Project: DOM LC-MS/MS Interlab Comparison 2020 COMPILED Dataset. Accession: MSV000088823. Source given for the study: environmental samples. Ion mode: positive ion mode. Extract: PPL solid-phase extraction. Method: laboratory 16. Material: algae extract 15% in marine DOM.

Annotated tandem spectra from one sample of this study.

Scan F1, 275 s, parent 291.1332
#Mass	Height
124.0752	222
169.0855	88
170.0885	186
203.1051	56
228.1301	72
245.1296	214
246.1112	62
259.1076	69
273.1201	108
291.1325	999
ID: Fragment formulas: 169.0855 C9H13O3+, 124.0752 C7H10NO+. Composition C15H19N2O4+; not identified further. (p = 0.99)

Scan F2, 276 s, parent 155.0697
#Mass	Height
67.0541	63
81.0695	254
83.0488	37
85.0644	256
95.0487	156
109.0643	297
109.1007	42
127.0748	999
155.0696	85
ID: Fragment formulas: 127.0748 C7H11O2+, 109.0643 C7H9O+. Composition C8H11O3+; not identified further. (p = 1.00)

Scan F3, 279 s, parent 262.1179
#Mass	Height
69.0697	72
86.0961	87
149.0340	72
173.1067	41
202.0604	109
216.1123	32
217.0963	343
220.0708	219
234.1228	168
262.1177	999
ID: Fragment formulas: 220.0708 C10H10N3O3+, 217.0963 C12H13N2O2+. Neutral formula C13H15N3O3 ([M+H]+); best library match Imazapyr, SMILES CC(C)C1(C)N=C(c2ncccc2C(=O)O)NC1=O.

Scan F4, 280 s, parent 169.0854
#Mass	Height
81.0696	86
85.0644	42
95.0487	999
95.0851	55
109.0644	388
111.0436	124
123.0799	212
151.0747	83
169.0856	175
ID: Assigned ions: 151.0747 C9H11O2+, 123.0799 C8H11O+, 111.0436 C6H7O2+, 109.0644 C7H9O+, 95.0487 C6H7O+, 81.0696 C6H9+. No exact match. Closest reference: 3-hydroxy-4,6-nonadienoic acid, CCC=CC=CC(O)CC(=O)O ([M+H-H2O]+ 153.0910), shifted by +15.9949 (+O). (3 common, 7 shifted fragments) That gives C9H13O3+. The scaffold is a hypothesis.

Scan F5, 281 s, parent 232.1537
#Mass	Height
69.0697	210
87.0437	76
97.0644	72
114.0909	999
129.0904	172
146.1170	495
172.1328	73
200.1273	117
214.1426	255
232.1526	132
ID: Composition C11H22NO4+; not identified further. (p = 1.00)

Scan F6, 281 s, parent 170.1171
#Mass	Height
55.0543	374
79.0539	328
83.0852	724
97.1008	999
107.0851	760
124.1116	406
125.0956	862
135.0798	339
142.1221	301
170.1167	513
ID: Fragment formulas: 125.0956 C8H13O+, 107.0851 C8H11+, 97.1008 C7H13+. Composition C9H16NO2+; not identified further. (p = 1.00)

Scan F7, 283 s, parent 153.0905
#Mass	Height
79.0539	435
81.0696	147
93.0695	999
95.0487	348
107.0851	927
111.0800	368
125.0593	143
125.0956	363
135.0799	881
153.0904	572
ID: Fragments: 107.0851 C8H11+, 93.0695 C7H9+. Composition C9H13O2+; not identified further. May be an in-source fragment. (p = 1.00)

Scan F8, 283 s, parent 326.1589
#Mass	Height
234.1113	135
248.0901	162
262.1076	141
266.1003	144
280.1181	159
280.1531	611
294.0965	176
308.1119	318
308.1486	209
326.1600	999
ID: Fragment formulas: 308.1486 C16H22NO5+, 280.1531 C15H22NO4+, 280.1181 C14H18NO5+, 262.1076 C14H16NO4+, 248.0901 C13H14NO4+, 234.1113 C13H16NO3+. Ion C16H24NO6+, likely [M+H]+ of C16H23NO6; structure open. Class: Carboxylic acids and derivatives. (p = 0.93).
Ranked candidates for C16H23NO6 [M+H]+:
COC(=O)CC1C(C(C)=CC=CC(C)C(=O)O)CNC1C(=O)O (in silico), p=0.09
CC(=CC=CC(C)(C)C(=O)O)C1CNC(C(=O)O)C1CC(=O)O, p=0.06
COC(=O)C(C)C=CC=C(C)C1CNC(C(=O)O)C1CC(=O)O (in silico), p=0.03
not listed, p=0.82

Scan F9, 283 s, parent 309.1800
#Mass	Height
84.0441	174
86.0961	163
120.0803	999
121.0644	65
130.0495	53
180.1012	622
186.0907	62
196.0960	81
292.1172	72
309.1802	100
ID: Fragments: 196.0960 C10H14NO3+, 180.1012 C10H14NO2+, 121.0644 C8H9O+, 120.0803 C8H10N+, 86.0961 C5H12N+, 84.0441 C4H6NO+. Ion C16H25N2O4+, likely [M+H]+ of C16H24N2O4; structure open. Class: Carboxylic acids and derivatives. (p = 0.90)

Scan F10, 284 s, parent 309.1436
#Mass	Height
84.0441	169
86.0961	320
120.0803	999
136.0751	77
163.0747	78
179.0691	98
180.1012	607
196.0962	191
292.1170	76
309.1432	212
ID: Fragment formulas: 196.0962 C10H14NO3+, 180.1012 C10H14NO2+, 179.0691 C10H11O3+, 120.0803 C8H10N+, 86.0961 C5H12N+, 84.0441 C4H6NO+. Composition C15H21N2O5+; not identified further. Class: Carboxylic acids and derivatives. (p = 1.00)

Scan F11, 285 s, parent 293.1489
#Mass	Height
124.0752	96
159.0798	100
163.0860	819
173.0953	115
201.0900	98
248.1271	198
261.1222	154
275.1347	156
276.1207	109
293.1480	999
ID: Fragments: 248.1271 C14H18NO3+, 163.0860 C9H11N2O+. Composition C15H21N2O4+; not identified further. (p = 0.91)

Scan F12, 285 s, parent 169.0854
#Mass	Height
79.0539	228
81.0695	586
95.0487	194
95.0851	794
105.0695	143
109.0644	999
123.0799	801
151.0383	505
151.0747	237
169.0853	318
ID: Peaks explained: 123.0799 C8H11O+, 109.0644 C7H9O+. Composition C9H13O3+; not identified further. (p = 1.00)

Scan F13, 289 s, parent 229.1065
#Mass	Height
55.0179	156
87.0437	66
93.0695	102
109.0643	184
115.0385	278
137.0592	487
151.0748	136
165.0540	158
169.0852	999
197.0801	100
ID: Peaks explained: 169.0852 C9H13O3+, 137.0592 C8H9O2+, 115.0385 C5H7O3+. Ion C11H17O5+, likely [M+H]+ of C11H16O5; structure open. (p = 0.90)

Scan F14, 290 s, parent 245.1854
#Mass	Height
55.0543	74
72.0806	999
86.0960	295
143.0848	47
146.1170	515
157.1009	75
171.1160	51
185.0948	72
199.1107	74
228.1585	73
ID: Peaks explained: 228.1585 C12H22NO3+, 146.1170 C7H16NO2+, 86.0960 C5H12N+, 72.0806 C4H10N+, 55.0543 C4H7+. Ion C12H25N2O3+, likely [M+H]+ of C12H24N2O3; structure open. Class: Carboxylic acids and derivatives. (p = 0.97).
Ranked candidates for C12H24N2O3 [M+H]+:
COC(=O)C(CC(C)C)NC(=O)C(N)C(C)C, p=0.19
not listed, p=0.81

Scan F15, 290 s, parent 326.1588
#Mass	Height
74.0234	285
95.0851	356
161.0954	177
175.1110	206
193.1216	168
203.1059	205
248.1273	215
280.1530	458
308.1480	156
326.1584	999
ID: Peaks explained: 280.1530 C15H22NO4+, 248.1273 C14H18NO3+, 203.1059 C13H15O2+, 175.1110 C12H15O+, 95.0851 C7H11+, 74.0234 C2H4NO2+. Ion C16H24NO6+, likely [M+H]+ of C16H23NO6; structure open. Class: Carboxylic acids and derivatives. (p = 0.94).
Ranked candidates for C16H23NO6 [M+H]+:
COC(=O)C(C)C=CC=C(C)C1CNC(C(=O)O)C1CC(=O)O (in silico), p=0.08
CC(=CC=CC(C)(C)C(=O)O)C1CNC(C(=O)O)C1CC(=O)O, p=0.04
COC(=O)C1NCC(C(C)=CC=CC(C)C(=O)O)C1CC(=O)O (in silico), p=0.03
COC(=O)CC1C(C(C)=CC=CC(C)C(=O)O)CNC1C(=O)O (in silico), p=0.03
not listed, p=0.82

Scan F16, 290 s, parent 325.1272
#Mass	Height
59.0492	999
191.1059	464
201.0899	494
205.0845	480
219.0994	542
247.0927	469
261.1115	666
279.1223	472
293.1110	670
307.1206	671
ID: Fragments: 261.1115 C15H17O4+, 201.0899 C13H13O2+, 59.0492 C3H7O+. Ion C16H21O7+, likely [M+H]+ of C16H20O7; structure open. (p = 0.95)

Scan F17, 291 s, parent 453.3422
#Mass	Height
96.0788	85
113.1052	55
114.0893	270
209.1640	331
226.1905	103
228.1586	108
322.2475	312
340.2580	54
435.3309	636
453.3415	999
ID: Peaks explained: 435.3309 C24H43N4O3+, 322.2475 C18H32N3O2+, 209.1640 C12H21N2O+. Composition C24H45N4O4+; not identified further. Class: Lactams. (p = 0.99)

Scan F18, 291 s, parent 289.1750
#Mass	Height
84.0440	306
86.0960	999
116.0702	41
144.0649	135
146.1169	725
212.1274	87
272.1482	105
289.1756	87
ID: Fragment formulas: 146.1169 C7H16NO2+, 86.0960 C5H12N+. Ion C13H25N2O5+, likely [M+H]+ of C13H24N2O5; structure open. Class: Carboxylic acids and derivatives. (p = 1.00).
Ranked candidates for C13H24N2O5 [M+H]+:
COC(=O)C(N)CCC(=O)NC(CC(C)C)C(=O)OC (in silico), p=0.13
not listed, p=0.87

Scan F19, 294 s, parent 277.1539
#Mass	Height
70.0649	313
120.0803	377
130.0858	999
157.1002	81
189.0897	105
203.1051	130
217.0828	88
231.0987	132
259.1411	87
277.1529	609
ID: Assigned ions: 130.0858 C6H12NO2+, 120.0803 C8H10N+. Ion C15H21N2O3+, likely [M+H]+ of C15H20N2O3; structure open. (p = 0.92)

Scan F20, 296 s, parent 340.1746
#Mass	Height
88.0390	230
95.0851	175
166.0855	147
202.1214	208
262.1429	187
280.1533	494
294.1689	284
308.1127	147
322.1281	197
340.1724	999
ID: Unknown.

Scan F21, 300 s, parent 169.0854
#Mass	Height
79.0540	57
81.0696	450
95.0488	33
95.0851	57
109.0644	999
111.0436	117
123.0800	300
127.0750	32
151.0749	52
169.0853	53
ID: Assigned ions: 151.0749 C9H11O2+, 123.0800 C8H11O+, 111.0436 C6H7O2+, 109.0644 C7H9O+, 81.0696 C6H9+, 79.0540 C6H7+. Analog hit: Vanylglycol | COc1cc(C(O)CO)ccc1O | [M+H-H2O]+ | delta +2.0157 | +H2. 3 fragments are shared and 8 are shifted. That gives C9H13O3+. Suggests two more hydrogens (a reduced form). Treat the relationship as a lead only.

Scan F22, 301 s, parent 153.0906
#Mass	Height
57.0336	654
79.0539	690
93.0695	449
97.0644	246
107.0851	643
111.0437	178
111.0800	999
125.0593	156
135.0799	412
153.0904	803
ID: Main product ions: 135.0799 C9H11O+, 111.0800 C7H11O+, 107.0851 C8H11+, 93.0695 C7H9+, 79.0539 C6H7+, 57.0336 C3H5O+. Composition C9H13O2+; not identified further. (p = 1.00)

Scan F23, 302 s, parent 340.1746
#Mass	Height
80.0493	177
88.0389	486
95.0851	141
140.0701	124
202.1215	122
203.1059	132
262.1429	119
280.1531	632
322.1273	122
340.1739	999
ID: Main product ions: 280.1531 C15H22NO4+, 88.0389 C3H6NO2+. Ion C17H26NO6+, likely [M+H]+ of C17H25NO6; structure open. Class: Carboxylic acids and derivatives. (p = 0.87)

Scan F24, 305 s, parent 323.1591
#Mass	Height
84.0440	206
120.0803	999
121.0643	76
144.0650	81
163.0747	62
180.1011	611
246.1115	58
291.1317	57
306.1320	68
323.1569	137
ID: Assigned ions: 180.1011 C10H14NO2+, 120.0803 C8H10N+. Ion C16H23N2O5+, likely [M+H]+ of C16H22N2O5; structure open. Class: Carboxylic acids and derivatives. (p = 0.97).
Ranked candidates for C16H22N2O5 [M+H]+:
COC(=O)C(N)CCC(=O)NC(Cc1ccccc1)C(=O)OC (in silico), p=0.19
not listed, p=0.81

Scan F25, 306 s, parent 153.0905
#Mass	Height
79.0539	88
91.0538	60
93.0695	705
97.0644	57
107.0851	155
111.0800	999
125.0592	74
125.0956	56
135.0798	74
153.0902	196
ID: Fragment formulas: 111.0800 C7H11O+, 107.0851 C8H11+, 93.0695 C7H9+. Composition C9H13O2+; not identified further. (p = 1.00)

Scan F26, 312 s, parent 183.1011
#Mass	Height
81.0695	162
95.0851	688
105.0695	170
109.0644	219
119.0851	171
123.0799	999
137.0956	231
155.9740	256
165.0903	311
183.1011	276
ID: Main product ions: 165.0903 C10H13O2+, 137.0956 C9H13O+, 123.0799 C8H11O+, 95.0851 C7H11+. Composition C10H15O3+; not identified further. (p = 1.00)

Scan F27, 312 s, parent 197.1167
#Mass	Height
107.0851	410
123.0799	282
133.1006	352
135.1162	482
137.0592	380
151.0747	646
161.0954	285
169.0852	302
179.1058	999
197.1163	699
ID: Neutral losses: H2O (water) to 179.1058. Tentative: Loliolide (C11H16O3, [M+H]+), CC1(C)CC(O)CC2(C)OC(=O)C=C12, or a close isomer. Belongs to Benzofurans.

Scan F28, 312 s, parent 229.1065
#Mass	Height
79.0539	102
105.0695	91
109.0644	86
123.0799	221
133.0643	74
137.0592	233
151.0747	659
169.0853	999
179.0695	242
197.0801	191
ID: Fragments: 197.0801 C10H13O4+, 179.0695 C10H11O3+, 169.0853 C9H13O3+, 151.0747 C9H11O2+, 137.0592 C8H9O2+, 123.0799 C8H11O+. Ion C11H17O5+, likely [M+H]+ of C11H16O5; structure open. (p = 0.98)

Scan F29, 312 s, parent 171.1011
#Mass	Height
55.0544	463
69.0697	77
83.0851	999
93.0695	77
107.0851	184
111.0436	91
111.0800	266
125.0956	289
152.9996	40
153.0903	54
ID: Fragment formulas: 125.0956 C8H13O+, 111.0800 C7H11O+, 83.0851 C6H11+, 55.0544 C4H7+. Composition C9H15O3+; not identified further. (p = 1.00)

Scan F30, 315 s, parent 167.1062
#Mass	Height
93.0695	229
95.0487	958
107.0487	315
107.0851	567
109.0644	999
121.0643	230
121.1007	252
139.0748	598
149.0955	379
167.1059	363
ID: Peaks explained: 109.0644 C7H9O+, 95.0487 C6H7O+. Composition C10H15O2+; not identified further. (p = 1.00)

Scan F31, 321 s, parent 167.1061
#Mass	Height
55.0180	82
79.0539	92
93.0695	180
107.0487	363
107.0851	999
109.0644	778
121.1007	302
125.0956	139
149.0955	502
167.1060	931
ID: Fragment formulas: 149.0955 C10H13O+, 109.0644 C7H9O+, 107.0851 C8H11+. Composition C10H15O2+; not identified further. (p = 1.00)

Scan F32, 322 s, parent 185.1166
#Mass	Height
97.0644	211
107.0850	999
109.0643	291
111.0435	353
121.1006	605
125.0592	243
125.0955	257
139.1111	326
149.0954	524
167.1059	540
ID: Peaks explained: 121.1006 C9H13+, 107.0850 C8H11+. Ion C10H17O3+, likely [M+H]+ of C10H16O3; structure open. (p = 0.81)

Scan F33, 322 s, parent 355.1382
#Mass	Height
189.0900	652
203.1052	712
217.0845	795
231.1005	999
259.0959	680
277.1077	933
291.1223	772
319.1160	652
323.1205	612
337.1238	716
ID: Peaks explained: 291.1223 C16H19O5+, 231.1005 C14H15O3+, 217.0845 C13H13O3+, 203.1052 C13H15O2+. Ion C17H23O8+, likely [M+H]+ of C17H22O8; structure open. (p = 0.93)

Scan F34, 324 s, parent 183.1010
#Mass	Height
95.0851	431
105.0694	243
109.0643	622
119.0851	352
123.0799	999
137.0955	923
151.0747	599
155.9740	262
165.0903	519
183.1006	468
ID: Fragment formulas: 165.0903 C10H13O2+, 151.0747 C9H11O2+, 137.0955 C9H13O+, 123.0799 C8H11O+, 109.0643 C7H9O+, 95.0851 C7H11+. Composition C10H15O3+; not identified further. (p = 1.00)

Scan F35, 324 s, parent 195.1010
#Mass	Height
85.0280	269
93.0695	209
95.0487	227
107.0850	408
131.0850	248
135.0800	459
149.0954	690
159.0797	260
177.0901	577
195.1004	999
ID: Assigned ions: 177.0901 C11H13O2+, 159.0797 C11H11O+, 149.0954 C10H13O+, 135.0800 C9H11O+, 107.0850 C8H11+, 85.0280 C4H5O2+. Composition C11H15O3+; not identified further. (p = 1.00)

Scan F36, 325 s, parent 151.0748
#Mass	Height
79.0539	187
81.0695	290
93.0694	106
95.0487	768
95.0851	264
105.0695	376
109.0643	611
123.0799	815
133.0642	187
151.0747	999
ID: Peaks explained: 123.0799 C8H11O+, 109.0643 C7H9O+, 95.0487 C6H7O+. Composition C9H11O2+; not identified further. (p = 1.00)

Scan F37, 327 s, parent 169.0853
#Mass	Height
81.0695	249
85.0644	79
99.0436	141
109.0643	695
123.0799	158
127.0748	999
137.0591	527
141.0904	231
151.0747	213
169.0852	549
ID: Peaks explained: 151.0747 C9H11O2+, 137.0591 C8H9O2+, 127.0748 C7H11O2+, 123.0799 C8H11O+, 109.0643 C7H9O+, 81.0695 C6H9+. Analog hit: Vanylglycol | COc1cc(C(O)CO)ccc1O | [M+H-H2O]+ | delta +2.0157 | +H2. 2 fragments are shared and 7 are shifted. Ion formula C9H13O3+. The scaffold is a hypothesis.

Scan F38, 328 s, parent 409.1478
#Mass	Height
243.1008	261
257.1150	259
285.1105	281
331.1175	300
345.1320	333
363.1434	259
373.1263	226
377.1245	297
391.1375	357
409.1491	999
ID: Fragment formulas: 391.1375 C20H23O8+, 345.1320 C19H21O6+, 331.1175 C18H19O6+. Ion C20H25O9+, likely [M+H]+ of C20H24O9; structure open. (p = 0.89)
